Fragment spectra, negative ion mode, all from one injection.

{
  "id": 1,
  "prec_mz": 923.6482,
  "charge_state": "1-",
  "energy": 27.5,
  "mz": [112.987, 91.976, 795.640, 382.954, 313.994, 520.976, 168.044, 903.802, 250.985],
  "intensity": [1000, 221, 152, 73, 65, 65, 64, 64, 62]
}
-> Ion formula C49H93N2NaO10P-; adduct and structure open. Another ion of the same compound would help confirm this. Confidence 0.97. Observed at 13.1 min.

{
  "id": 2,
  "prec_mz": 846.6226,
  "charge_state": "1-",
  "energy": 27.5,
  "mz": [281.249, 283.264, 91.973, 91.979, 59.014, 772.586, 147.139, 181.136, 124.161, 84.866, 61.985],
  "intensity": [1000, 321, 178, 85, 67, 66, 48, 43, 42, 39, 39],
  "annotation": ["C18H33O2-", "C18H35O2-", "", "", "C2H3O2-", "C43H83NO8P- (loss of C3H6O2)", "C8H19O2-", "", "", "", ""]
}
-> Fragments are those of a phosphatidylcholine. Mass fits PC 18:0_18:1, C44H86NO8P, as [M+CH3COO]-. Observed at 13.1 min.

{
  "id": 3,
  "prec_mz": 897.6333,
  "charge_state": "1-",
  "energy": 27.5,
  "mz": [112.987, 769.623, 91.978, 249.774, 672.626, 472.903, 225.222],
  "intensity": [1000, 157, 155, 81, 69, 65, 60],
  "annotation": ["", "", "", "", "", "", "C15H29O-"]
}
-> Ion formula C47H91N2NaO10P-; adduct and structure open. Another ion of the same compound would help confirm this. Confidence 0.95. Observed at 12.6 min.

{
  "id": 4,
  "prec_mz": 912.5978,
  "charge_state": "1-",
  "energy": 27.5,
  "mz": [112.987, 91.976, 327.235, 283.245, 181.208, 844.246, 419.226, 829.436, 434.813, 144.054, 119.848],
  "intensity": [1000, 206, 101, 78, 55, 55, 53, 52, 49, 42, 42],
  "annotation": ["", "", "C22H31O2-", "C21H31-", "", "", "", "", "", "", ""]
}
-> Ion formula C47H88NNaO12P-; adduct and structure open. Another ion of the same compound would help confirm this. Confidence 0.91. Observed at 12.3 min.

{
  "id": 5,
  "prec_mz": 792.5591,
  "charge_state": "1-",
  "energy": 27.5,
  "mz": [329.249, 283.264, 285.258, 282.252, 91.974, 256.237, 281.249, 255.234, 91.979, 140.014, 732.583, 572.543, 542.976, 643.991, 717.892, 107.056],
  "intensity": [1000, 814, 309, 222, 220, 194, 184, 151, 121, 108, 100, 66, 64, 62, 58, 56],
  "annotation": ["C22H33O2-", "C18H35O2-", "C21H33-", "", "", "", "C18H33O2-", "C16H31O2-", "", "", "", "C38H70NO2-", "", "", "", ""]
}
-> [M-H]- of PE 18:0_22:5, C45H80NO8P (rule-based lipid annotation). Observed at 12.2 min.

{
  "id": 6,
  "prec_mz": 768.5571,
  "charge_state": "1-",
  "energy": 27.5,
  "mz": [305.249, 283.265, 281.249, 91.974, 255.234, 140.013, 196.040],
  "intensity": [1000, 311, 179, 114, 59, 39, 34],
  "annotation": ["C20H33O2-", "C18H35O2-", "C18H33O2-", "", "C16H31O2-", "", ""]
}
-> PE 18:0_20:3, C43H80NO8P, [M-H]-; phosphatidylethanolamine by its class-specific fragments. Observed at 12.1 min.

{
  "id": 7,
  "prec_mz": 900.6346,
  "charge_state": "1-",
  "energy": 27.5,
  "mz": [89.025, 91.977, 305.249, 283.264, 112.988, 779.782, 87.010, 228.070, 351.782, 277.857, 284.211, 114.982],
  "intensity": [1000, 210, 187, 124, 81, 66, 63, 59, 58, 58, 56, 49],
  "annotation": ["C3H5O3-", "", "C20H33O2-", "C18H35O2-", "C4HO4-", "", "C3H3O3-", "", "", "", "", ""]
}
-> Ion formula C49H91NO11P-; adduct and structure open. Another ion of the same compound would help confirm this. Confidence 0.90. Observed at 12.4 min.

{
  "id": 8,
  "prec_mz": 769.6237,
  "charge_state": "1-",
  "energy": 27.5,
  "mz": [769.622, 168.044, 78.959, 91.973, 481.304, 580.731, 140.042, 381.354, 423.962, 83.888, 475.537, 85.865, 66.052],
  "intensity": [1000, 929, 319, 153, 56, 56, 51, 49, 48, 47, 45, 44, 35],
  "annotation": ["C44H86N2O6P- (precursor)", "C4H11NO4P-", "O3P-", "", "", "", "", "C28H45-", "", "", "", "", ""]
}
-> Ion formula C44H86N2O6P-; adduct and structure open. Another ion of the same compound would help confirm this. Confidence 0.94. Observed at 12.6 min.

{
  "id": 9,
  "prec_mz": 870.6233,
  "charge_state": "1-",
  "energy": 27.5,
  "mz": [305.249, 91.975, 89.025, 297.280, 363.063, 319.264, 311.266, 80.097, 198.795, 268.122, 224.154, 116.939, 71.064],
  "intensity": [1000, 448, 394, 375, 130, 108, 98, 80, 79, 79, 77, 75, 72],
  "annotation": ["C20H33O2-", "", "C3H5O3-", "C19H37O2-", "C17H16O7P-", "C21H35O2-", "", "", "", "C13H18NO5-", "", "", ""]
}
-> Tentative composition C48H89NO10P-. Observed at 13.1 min.

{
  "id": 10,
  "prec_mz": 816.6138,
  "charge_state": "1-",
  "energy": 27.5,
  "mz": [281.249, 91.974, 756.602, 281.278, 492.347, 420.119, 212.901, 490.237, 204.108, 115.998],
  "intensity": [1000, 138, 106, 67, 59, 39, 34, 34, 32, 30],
  "annotation": ["C18H33O2-", "", "", "", "C25H51NO6P-", "", "", "", "", ""]
}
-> C45H87NO9P-; most likely C44H86NO7P as [M+HCOO]-. No structure assigned. Confidence 0.95. Observed at 12.1 min.

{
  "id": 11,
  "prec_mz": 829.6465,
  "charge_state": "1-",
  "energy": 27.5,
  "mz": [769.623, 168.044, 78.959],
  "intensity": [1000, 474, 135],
  "annotation": ["C44H86N2O6P- (loss of C2H4O2)", "C4H11NO4P-", "O3P-"]
}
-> [M+HCOO]- of SM 40:2;O2, C45H89N2O6P. Confidence 0.91. Observed at 12.6 min.

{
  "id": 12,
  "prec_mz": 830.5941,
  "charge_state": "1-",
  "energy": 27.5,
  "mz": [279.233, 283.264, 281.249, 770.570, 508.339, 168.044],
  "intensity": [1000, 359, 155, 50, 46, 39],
  "annotation": ["C18H31O2-", "C18H35O2-", "C18H33O2-", "C43H81NO8P- (loss of C2H4O2)", "C25H51NO7P-", ""]
}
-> PC 36:2, C44H84NO8P, [M+HCOO]-; phosphatidylcholine by its class-specific fragments. Observed at 12.1 min.

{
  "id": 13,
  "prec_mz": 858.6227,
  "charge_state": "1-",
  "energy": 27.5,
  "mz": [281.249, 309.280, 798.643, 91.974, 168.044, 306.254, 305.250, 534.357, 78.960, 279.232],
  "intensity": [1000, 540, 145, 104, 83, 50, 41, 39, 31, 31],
  "annotation": ["C18H33O2-", "C20H37O2-", "", "", "C4H11NO4P-", "", "C20H33O2-", "", "", ""]
}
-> C47H89NO10P-; most likely C46H88NO8P as [M+HCOO]-. No structure assigned. Confidence 0.96. Observed at 13.0 min.

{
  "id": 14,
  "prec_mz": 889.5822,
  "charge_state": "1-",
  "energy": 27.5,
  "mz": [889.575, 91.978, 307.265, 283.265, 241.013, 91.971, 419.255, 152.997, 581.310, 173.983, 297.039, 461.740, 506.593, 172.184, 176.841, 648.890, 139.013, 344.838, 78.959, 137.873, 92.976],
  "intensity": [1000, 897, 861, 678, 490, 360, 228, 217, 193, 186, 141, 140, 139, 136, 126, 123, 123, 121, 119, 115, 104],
  "annotation": ["C47H86O13P- (precursor)", "", "C20H35O2-", "C18H35O2-", "C6H10O8P-", "", "", "C3H6O5P-", "C27H50O11P-", "", "C9H14O9P-", "", "", "", "", "", "", "", "O3P-", "", ""]
}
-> Lipid: PI 18:0_20:2 (C47H87O13P, [M-H]-). Double-bond positions are not determined. Observed at 11.8 min.

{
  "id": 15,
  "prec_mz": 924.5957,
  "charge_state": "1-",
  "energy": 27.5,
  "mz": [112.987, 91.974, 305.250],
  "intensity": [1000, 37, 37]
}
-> Ion formula C48H88NNaO12P-; adduct and structure open. Another ion of the same compound would help confirm this. Confidence 0.98. Observed at 12.6 min.

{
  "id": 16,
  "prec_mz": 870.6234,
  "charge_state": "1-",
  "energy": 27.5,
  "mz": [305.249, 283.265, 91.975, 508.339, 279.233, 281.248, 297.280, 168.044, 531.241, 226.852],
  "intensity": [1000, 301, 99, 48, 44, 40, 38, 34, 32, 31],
  "annotation": ["C20H33O2-", "C18H35O2-", "", "C25H51NO7P-", "C18H31O2-", "C18H33O2-", "", "", "", ""]
}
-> C48H89NO10P-; most likely C47H88NO8P as [M+HCOO]-. No structure assigned. Likely class: Glycerophospholipids. Confidence 0.95. Observed at 12.4 min.

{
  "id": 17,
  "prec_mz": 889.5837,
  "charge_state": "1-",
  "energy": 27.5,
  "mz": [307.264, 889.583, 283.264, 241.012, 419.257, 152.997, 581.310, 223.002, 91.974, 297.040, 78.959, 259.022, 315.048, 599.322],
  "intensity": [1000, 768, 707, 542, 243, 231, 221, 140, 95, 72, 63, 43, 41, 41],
  "annotation": ["C20H35O2-", "C47H86O13P- (precursor)", "C18H35O2-", "C6H10O8P-", "C21H40O6P-", "C3H6O5P-", "C27H50O11P-", "C6H8O7P-", "", "", "O3P-", "", "", "C27H52O12P-"]
}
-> PI 18:0_20:2, C47H87O13P, [M-H]-; phosphatidylinositol by its class-specific fragments. Observed at 12.1 min.

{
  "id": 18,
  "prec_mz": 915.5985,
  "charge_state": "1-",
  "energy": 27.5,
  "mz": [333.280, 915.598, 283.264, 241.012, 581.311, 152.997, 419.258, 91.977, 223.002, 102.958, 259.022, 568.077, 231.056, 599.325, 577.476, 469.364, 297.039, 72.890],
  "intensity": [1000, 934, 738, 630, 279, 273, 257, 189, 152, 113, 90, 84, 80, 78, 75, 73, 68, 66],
  "annotation": ["C22H37O2-", "C49H88O13P- (precursor)", "C18H35O2-", "C6H10O8P-", "C27H50O11P-", "C3H6O5P-", "", "", "C6H8O7P-", "C2O3P-", "C6H12O9P-", "", "", "C27H52O12P-", "C36H66O3P-", "", "", ""]
}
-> Level 3: PI 18:0_22:3 | C49H89O13P | [M-H]-. Observed at 12.6 min.

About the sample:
Organism or sample type: Mus musculus
Instrument: Thermo Q Exactive Orbitrap
Medium: linoleic acid-enriched diet
Treatment: vehicle
Material: blood plasma
Sample: diet: LA; sample source: Plasma; chromatography: Reversed phase; Thermo Acclaim C30 (150 x 2.1mm,3um)
Study: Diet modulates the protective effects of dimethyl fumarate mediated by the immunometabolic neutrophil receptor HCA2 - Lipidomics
